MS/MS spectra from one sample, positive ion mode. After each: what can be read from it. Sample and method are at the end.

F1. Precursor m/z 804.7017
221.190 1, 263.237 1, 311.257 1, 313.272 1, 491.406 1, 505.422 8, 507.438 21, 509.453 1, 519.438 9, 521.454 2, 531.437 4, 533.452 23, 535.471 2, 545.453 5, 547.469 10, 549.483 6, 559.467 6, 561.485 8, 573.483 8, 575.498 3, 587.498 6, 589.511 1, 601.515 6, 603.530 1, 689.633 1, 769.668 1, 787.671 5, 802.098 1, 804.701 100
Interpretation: The ion is C50H94NO6+. It comes off at 589 s.
Assigned peaks: m/z 804.701 C50H94NO6+ precursor | m/z 603.530 C39H71O4+ | m/z 601.515 C39H69O4+ | m/z 587.498 C38H67O4+ | m/z 575.498 C37H67O4+ | m/z 573.483 C37H65O4+ | m/z 561.485 C36H65O4+ | m/z 559.467 C36H63O4+ | m/z 547.469 C35H63O4+ | m/z 545.453 C35H61O4+ | m/z 535.471 C34H63O4+ | m/z 533.452 C34H61O4+ | m/z 531.437 C34H59O4+ | m/z 521.454 C33H61O4+ | m/z 519.438 C33H59O4+ | m/z 507.438 C32H59O4+ | m/z 505.422 C32H57O4+ | m/z 311.257 C19H35O3+

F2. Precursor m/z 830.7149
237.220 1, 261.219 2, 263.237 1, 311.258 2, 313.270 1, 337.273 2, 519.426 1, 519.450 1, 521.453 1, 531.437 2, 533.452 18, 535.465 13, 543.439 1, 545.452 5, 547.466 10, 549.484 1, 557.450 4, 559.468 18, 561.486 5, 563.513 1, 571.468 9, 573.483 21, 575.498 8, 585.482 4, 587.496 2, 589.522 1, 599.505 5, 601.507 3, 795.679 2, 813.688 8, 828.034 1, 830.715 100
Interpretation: The ion is C52H96NO6+. Likely class: Glycerolipids. It comes off at 594 s.
Assigned peaks: m/z 830.715 C52H96NO6+ precursor | m/z 795.679 C52H91O5+ (loss of H2O + NH3) | m/z 599.505 C39H67O4+ | m/z 589.522 C38H69O4+ | m/z 573.483 C37H65O4+ | m/z 571.468 C37H63O4+ | m/z 561.486 C36H65O4+ | m/z 559.468 C36H63O4+ | m/z 549.484 C35H65O4+ | m/z 545.452 C35H61O4+ | m/z 533.452 C34H61O4+ | m/z 531.437 C34H59O4+ | m/z 521.453 C33H61O4+ | m/z 337.273 C21H37O3+ | m/z 311.258 C19H35O3+ | m/z 237.220 C16H29O+

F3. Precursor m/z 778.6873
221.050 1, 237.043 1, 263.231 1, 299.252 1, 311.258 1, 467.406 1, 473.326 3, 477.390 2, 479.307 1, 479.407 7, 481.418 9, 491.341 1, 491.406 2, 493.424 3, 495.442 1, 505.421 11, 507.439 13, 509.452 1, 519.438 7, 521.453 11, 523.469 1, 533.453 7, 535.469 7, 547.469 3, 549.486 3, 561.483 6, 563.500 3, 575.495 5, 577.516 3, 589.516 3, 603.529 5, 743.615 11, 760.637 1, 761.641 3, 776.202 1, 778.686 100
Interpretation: The ion is C48H92NO6+. It comes off at 589 s.
Assigned peaks: m/z 778.686 C48H92NO6+ precursor | m/z 589.516 C38H69O4+ | m/z 577.516 C37H69O4+ | m/z 563.500 C36H67O4+ | m/z 561.483 C36H65O4+ | m/z 549.486 C35H65O4+ | m/z 547.469 C35H63O4+ | m/z 535.469 C34H63O4+ | m/z 533.453 C34H61O4+ | m/z 523.469 C33H63O4+ | m/z 521.453 C33H61O4+ | m/z 519.438 C33H59O4+ | m/z 509.452 C32H61O4+ | m/z 507.439 C32H59O4+ | m/z 505.421 C32H57O4+ | m/z 495.442 C31H59O4+ | m/z 493.424 C31H57O4+ | m/z 491.406 C31H55O4+ | m/z 479.407 C30H55O4+ | m/z 477.390 C30H53O4+ | m/z 467.406 C29H55O4+ | m/z 311.258 C19H35O3+

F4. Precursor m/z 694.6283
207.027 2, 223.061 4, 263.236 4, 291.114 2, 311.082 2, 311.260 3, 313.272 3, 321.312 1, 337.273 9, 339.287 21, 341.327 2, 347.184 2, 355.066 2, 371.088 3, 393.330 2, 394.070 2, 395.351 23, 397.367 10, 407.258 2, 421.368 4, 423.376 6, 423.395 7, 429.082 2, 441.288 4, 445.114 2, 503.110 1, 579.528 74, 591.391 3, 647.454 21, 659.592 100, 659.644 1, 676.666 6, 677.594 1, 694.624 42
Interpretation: Level 3: DG 40:2 | C43H80O5 | [M+NH4]+. It comes off at 543 s.
Assigned peaks: m/z 659.592 C43H79O4+ (loss of H2O + NH3) | m/z 421.368 C27H49O3+ | m/z 397.367 C25H49O3+ | m/z 395.351 C25H47O3+ | m/z 339.287 C21H39O3+ | m/z 337.273 C21H37O3+

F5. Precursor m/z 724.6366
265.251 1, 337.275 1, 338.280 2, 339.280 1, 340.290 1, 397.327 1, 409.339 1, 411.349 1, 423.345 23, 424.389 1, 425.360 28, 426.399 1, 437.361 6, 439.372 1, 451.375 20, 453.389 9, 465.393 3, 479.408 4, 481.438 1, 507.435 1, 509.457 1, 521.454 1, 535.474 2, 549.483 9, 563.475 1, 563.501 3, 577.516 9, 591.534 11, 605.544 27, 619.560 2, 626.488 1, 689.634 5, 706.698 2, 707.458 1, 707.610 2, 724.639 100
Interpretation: [M+NH4]+ of TG 41:1, C44H82O6 (rule-based lipid annotation). Sum composition; the individual chains are not resolved. It comes off at 566 s.
Assigned peaks: m/z 724.639 C44H86NO6+ precursor | m/z 591.534 C38H71O4+ | m/z 577.516 C37H69O4+ | m/z 563.501 C36H67O4+ | m/z 549.483 C35H65O4+ | m/z 535.474 C34H63O4+ | m/z 521.454 C33H61O4+ | m/z 479.408 C30H55O4+ | m/z 465.393 C29H53O4+ | m/z 451.375 C28H51O4+ | m/z 437.361 C27H49O4+ | m/z 425.360 C26H49O4+ | m/z 423.345 C26H47O4+ | m/z 265.251 C18H33O+

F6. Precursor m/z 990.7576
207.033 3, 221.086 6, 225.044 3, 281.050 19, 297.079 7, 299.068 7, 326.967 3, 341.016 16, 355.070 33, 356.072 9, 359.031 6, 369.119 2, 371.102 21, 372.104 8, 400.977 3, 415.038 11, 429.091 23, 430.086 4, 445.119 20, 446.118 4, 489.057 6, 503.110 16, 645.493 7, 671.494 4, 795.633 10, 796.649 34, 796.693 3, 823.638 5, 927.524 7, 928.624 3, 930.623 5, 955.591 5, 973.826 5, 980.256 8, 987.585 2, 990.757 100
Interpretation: No confident match or formula. It comes off at 582 s.

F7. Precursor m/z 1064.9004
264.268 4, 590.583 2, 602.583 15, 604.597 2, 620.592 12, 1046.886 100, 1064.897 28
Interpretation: Ion C64H122NO10+, likely [M+H]+ of C64H121NO10; structure open. Likely class: Sphingolipids. It comes off at 591 s.
Possible structures for C64H121NO10 [M+H]+ (probability): CCCCCCC=CCCCCCCCCCC(=O)OC1C(OCC(NC(=O)C(O)CCCCCCCCCCCCCCCCCCCC)C(O)C=CCCCCCCCCCCCCC)OC(CO)C(O)C1O, p=29% | none of these, p=71%
Assigned peaks: m/z 1064.897 C64H122NO10+ precursor | m/z 1046.886 C64H120NO9+ (loss of H2O) | m/z 620.592 C40H78NO3+ | m/z 602.583 C40H76NO2+

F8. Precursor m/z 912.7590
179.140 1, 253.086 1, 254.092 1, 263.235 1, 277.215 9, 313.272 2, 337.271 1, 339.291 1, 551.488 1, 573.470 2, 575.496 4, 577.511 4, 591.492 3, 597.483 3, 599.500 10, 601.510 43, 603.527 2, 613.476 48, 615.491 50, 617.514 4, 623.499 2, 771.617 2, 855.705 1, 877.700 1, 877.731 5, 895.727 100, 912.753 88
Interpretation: The ion is best explained as C57H102NO7+. It comes off at 557 s.
Assigned peaks: m/z 912.753 C57H102NO7+ precursor | m/z 877.731 C57H97O6+ (loss of H2O + NH3) | m/z 599.500 C39H67O4+ | m/z 277.215 C18H29O2+

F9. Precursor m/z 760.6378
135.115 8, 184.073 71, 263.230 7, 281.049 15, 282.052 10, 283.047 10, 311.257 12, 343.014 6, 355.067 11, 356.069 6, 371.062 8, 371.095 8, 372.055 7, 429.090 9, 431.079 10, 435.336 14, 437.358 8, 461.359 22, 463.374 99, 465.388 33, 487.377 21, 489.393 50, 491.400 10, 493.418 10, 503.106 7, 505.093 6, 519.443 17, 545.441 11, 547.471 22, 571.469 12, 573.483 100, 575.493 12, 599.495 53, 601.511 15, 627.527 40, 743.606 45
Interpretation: The ion is best explained as C47H86NO6+. It comes off at 548 s.
Assigned peaks: m/z 573.483 C37H65O4+ | m/z 571.469 C37H63O4+ | m/z 547.471 C35H63O4+ | m/z 519.443 C33H59O4+ | m/z 489.393 C31H53O4+ | m/z 487.377 C31H51O4+ | m/z 463.374 C29H51O4+ | m/z 461.359 C29H49O4+ | m/z 311.257 C19H35O3+ | m/z 135.115 C10H15+

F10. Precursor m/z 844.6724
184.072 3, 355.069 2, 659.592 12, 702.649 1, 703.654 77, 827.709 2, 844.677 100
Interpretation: Level 3: PE 43:1 | C48H94NO8P | [M+H]+. Only the total of carbons and double bonds is known. It comes off at 543 s.
Assigned peaks: m/z 844.677 C48H95NO8P+ precursor | m/z 659.592 C43H79O4+

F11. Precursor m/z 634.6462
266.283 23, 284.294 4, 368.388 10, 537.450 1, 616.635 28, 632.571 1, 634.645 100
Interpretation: The ion is C42H84NO2+. It comes off at 545 s.
Assigned peaks: m/z 634.645 C42H84NO2+ precursor | m/z 616.635 C42H82NO+ (loss of H2O) | m/z 368.388 C24H50NO+ | m/z 284.294 C18H38NO+ | m/z 266.283 C18H36N+

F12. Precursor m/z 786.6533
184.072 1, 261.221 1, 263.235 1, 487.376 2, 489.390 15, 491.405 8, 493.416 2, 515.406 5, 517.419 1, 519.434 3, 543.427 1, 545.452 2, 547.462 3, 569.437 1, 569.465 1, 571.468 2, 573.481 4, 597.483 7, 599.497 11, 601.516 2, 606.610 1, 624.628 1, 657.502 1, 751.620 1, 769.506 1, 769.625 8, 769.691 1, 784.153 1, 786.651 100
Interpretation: The ion is best explained as C49H88NO6+. It comes off at 553 s.
Assigned peaks: m/z 786.651 C49H88NO6+ precursor | m/z 751.620 C49H83O5+ (loss of H2O + NH3) | m/z 624.628 C40H82NO3+ | m/z 601.516 C39H69O4+ | m/z 597.483 C39H65O4+ | m/z 571.468 C37H63O4+ | m/z 545.452 C35H61O4+ | m/z 515.406 C33H55O4+ | m/z 489.390 C31H53O4+ | m/z 487.376 C31H51O4+ | m/z 263.235 C18H31O+ | m/z 261.221 C18H29O+

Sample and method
Method: positive ion mode
Run type: pooled QC
Study: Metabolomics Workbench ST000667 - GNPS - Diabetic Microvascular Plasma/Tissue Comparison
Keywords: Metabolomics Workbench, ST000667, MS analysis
